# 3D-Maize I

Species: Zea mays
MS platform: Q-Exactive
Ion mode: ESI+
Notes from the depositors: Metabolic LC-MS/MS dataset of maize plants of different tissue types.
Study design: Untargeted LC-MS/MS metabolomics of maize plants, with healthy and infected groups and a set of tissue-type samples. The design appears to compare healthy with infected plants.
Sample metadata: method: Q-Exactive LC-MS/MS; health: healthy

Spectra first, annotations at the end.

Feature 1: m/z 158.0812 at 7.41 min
86.0606:34[C4H8NO+ loss of C3H4O2] 87.0444:1 87.0559:2 87.0637:1 90.9771:10 112.0759:6[C6H10NO+ loss of CH2O2] 130.0861:1 158.0811:100[C7H12NO3+ (precursor)]
Feature 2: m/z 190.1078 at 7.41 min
80.0509:3 87.0446:100[C4H7O2+] 88.0488:4 101.0612:6 107.0618:4 108.0572:3 109.0776:3 110.0716:5 116.0722:3 121.9678:4 122.0728:4 123.9661:3 124.0872:5 125.9816:3 130.0863:36[C6H12NO2+ loss of C2H4O2] 131.0911:3 148.0885:5 148.9978:3 149.0820:20[C6H13O4+ loss of C2H3N] 151.0997:4 167.0065:10 190.1079:16[C8H16NO4+ (precursor)]
Feature 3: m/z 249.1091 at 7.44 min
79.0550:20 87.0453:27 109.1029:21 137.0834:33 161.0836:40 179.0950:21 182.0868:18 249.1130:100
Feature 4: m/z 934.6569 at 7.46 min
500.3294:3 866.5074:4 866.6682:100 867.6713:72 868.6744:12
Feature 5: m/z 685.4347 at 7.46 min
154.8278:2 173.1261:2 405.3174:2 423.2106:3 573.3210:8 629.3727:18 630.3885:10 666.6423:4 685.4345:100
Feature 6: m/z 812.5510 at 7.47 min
81.0713:10 83.0867:8[C6H11+] 85.1025:4 95.0860:15[C7H11+] 97.1022:8[C7H13+] 109.1029:10 121.1027:5[C9H13+] 239.2408:13 262.2571:9 313.2736:100[C19H37O3+] 314.2770:21 539.2984:9 540.3038:4 551.5016:31 552.5136:5
Feature 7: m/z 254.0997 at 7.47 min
87.0446:52[C4H7O2+] 101.0601:4[C5H9O2+] 172.0967:100[C8H14NO3+ loss of C2H3NaO2] 173.1003:11 186.1124:7[C9H16NO3+ loss of CHNaO2] 194.0787:6[C8H13NNaO3+ loss of C2H4O2] 254.0994:16[C10H17NNaO5+ (precursor)]
Feature 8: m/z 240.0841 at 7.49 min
86.0606:4[C4H8NO+] 87.0446:68[C4H7O2+] 158.0811:24[C7H12NO3+ loss of C2H3NaO2] 159.0844:3 172.0967:100[C8H14NO3+ loss of CHNaO2] 173.1002:10 240.0838:8[C9H15NNaO5+ (precursor)]
Feature 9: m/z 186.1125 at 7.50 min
87.0446:87[C4H7O2+ loss of C5H9NO] 88.0479:5 100.0761:4 101.0601:100[C5H9O2+ loss of C4H7NO] 102.0634:7 165.0085:6 186.1124:47[C9H16NO3+ (precursor)]
Feature 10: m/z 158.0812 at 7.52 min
86.0606:33[C4H8NO+ loss of C3H4O2] 87.0446:1 87.0558:2 87.0636:1 90.9771:12 112.0760:7[C6H10NO+ loss of CH2O2] 114.0913:1 133.0638:1 158.0811:100[C7H12NO3+ (precursor)]
Feature 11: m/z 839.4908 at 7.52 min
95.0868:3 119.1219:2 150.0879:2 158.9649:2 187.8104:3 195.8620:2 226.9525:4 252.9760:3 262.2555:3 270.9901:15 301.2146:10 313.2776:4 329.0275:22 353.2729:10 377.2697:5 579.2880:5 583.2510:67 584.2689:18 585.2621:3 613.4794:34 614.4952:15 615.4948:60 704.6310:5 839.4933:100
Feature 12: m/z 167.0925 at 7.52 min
82.0658:3 85.0767:3 87.0446:11 97.0776:4 109.0764:11[C6H9N2+ loss of CH2N2O] 110.0720:4 111.0919:9[C6H11N2+ loss of CN2O] 122.0714:5[C6H8N3+ loss of CH3NO] 123.0933:3 124.0871:14[C6H10N3+ loss of HNCO] 125.0823:100[C5H9N4+ loss of C2H2O] 125.1090:3 126.0866:5 126.1043:5 150.1026:14 167.0949:14[C7H11N4O+ (precursor)]
Feature 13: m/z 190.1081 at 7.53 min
80.0502:6[C5H6N+] 87.0446:100[C4H7O2+] 88.0488:5 101.0612:4[C5H9O2+ loss of C3H7NO2] 107.0609:7 108.0562:7 109.0764:7 110.0727:10 111.0794:6 116.0719:3 121.9677:4 122.0715:6 123.9649:5 124.0871:6 125.9817:3 130.0864:35[C6H12NO2+ loss of C2H4O2] 131.0912:3 148.0887:11 148.9959:6 149.0821:46[C6H13O4+ loss of C2H3N] 150.0915:7 150.1042:5 151.0984:7 163.1001:5 167.0064:16 173.0844:5 175.1003:5 190.1080:26[C8H16NO4+ (precursor)]
Feature 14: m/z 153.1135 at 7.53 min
83.0610:7[C4H7N2+ loss of C3H6N2] 85.0767:10[C4H9N2+ loss of C3H4N2] 95.0608:23[C5H7N2+ loss of C2H6N2] 96.0812:4 97.0765:9[C5H9N2+ loss of C2H4N2] 109.0763:13[C6H9N2+ loss of CH4N2] 110.0717:19[C5H8N3+ loss of C2H5N] 111.0802:15 111.0919:45[C6H11N2+ loss of CH2N2] 112.0873:100[C5H10N3+ loss of C2H3N] 113.0894:4 113.1075:5[C6H13N2+ loss of CN2] 114.1030:7[C5H12N3+ loss of C2HN] 126.1027:3 136.0869:34[C7H10N3+ loss of NH3] 137.1069:6 138.1024:7 153.1133:46[C7H13N4+ (precursor)]
Feature 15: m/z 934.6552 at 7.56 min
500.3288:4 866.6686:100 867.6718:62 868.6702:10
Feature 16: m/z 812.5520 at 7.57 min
81.0713:12 83.0870:10 85.1027:11 95.0872:13 97.1022:4 109.1028:10 239.2401:8 313.2736:100 314.2774:22 539.2957:10 551.5032:23[C35H67O4+] 552.5168:14[C38H66NO+]
Feature 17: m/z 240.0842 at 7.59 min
86.0607:5[C4H8NO+] 87.0446:66[C4H7O2+] 158.0812:25[C7H12NO3+ loss of C2H3NaO2] 172.0968:100[C8H14NO3+ loss of CHNaO2] 173.1004:11 240.0842:8[C9H15NNaO5+ (precursor)]
Feature 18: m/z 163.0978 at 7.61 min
80.0381:4 81.0453:35[C4H5N2+ loss of C4H6N2] 82.0531:41 83.0617:17[C4H7N2+ loss of C4H4N2] 90.9780:6 95.0608:15[C5H7N2+ loss of C3H4N2] 97.0764:14[C5H9N2+ loss of C3H2N2] 98.0720:6[C4H8N3+ loss of C4H3N] 107.0608:8[C6H7N2+ loss of C2H4N2] 109.0777:4 110.0727:4 111.0932:6 116.0709:28 120.0571:4[C6H6N3+ loss of C2H5N] 121.0643:9 121.0762:10[C7H9N2+ loss of CH2N2] 122.0715:100[C6H8N3+ loss of C2H3N] 123.0673:9[C5H7N4+ loss of C3H4] 123.0795:46[C6H9N3+•] 123.0916:7[C7H11N2+ loss of CN2] 124.0875:21[C6H10N3+ loss of C2HN] 125.0963:5 135.0047:4 136.0870:43[C7H10N3+ loss of HCN] 138.1043:4 140.0819:16 148.0869:15 163.0978:95[C8H11N4+ (precursor)]
Feature 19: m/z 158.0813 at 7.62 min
86.0606:34[C4H8NO+ loss of C3H4O2] 87.0446:1 87.0559:2 87.0637:2 90.9771:13 112.0760:6[C6H10NO+ loss of CH2O2] 114.0916:1 130.0863:1 133.0635:1 158.0812:100[C7H12NO3+ (precursor)]
Feature 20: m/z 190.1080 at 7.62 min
80.0508:6[C5H6N+] 87.0446:100[C4H7O2+] 88.0479:6 101.0611:3 107.0619:6 108.0560:5 109.0775:4 110.0717:8 111.0794:5 116.0722:3 121.9677:5 122.0728:4 123.9646:5 124.0872:7 125.9817:3 130.0864:31[C6H12NO2+ loss of C2H4O2] 134.0732:3 148.0887:9 148.9980:5 149.0822:35[C6H13O4+ loss of C2H3N] 150.0913:5 150.1044:5 151.0996:5 163.1001:4 167.0067:15 173.0824:6[C8H13O4+ loss of NH3] 175.1003:3 190.1082:21[C8H16NO4+ (precursor)]

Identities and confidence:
1 (158.0812): Ion formula C7H12NO3+; adduct and structure open.
2 (190.1078): Ion formula C8H16NO4+; adduct and structure open.
3 (249.1091): No confident match or formula.
4 (934.6569): Unknown.
5 (685.4347): Unassigned.
6 (812.5510): Lipid: SQDG 16:0_16:0 (C41H78O12S, [M+NH4]+). Branching and the place of the chain on the backbone are not determined.
7 (254.0997): Ion C10H17NNaO5+, likely [M+Na]+ of C10H17NO5; structure open. Class: Carboxylic acids and derivatives. Another ion of the same compound would help confirm this.
8 (240.0841): Ion C9H15NNaO5+, likely [M+Na]+ of C9H15NO5; structure open. Another ion of the same compound would help confirm this.
9 (186.1125): Ion formula C9H16NO3+; adduct and structure open.
10 (158.0812): Ion formula C7H12NO3+; adduct and structure open.
11 (839.4908): Unknown.
12 (167.0925): Ion C7H11N4O+, likely [M+H]+ of C7H10N4O; structure open.
Ranked candidates for C7H10N4O [M+H]+: 6% CC(=O)Nc1nc(C)nc(C)n1 (in silico); 5% CC(=O)Nc1nnc(C)c(C)n1 (in silico); 4% N-[6-(methylamino)pyrimidin-4-yl]acetamide, CNc1cc(NC(C)=O)ncn1; 85% none of these
13 (190.1081): Ion formula C8H16NO4+; adduct and structure open.
14 (153.1135): Ion formula C7H13N4+; adduct and structure open.
15 (934.6552): Unassigned.
16 (812.5520): sulfoquinovosyldiacylglycerol; SQDG 16:0_16:0; C41H78O12S; [M+NH4]+.
17 (240.0842): Ion C9H15NNaO5+, likely [M+Na]+ of C9H15NO5; structure open. Another ion of the same compound would help confirm this.
18 (163.0978): Ion formula C8H11N4+; adduct and structure open.
19 (158.0813): Ion formula C7H12NO3+; adduct and structure open.
20 (190.1080): Ion formula C8H16NO4+; adduct and structure open.
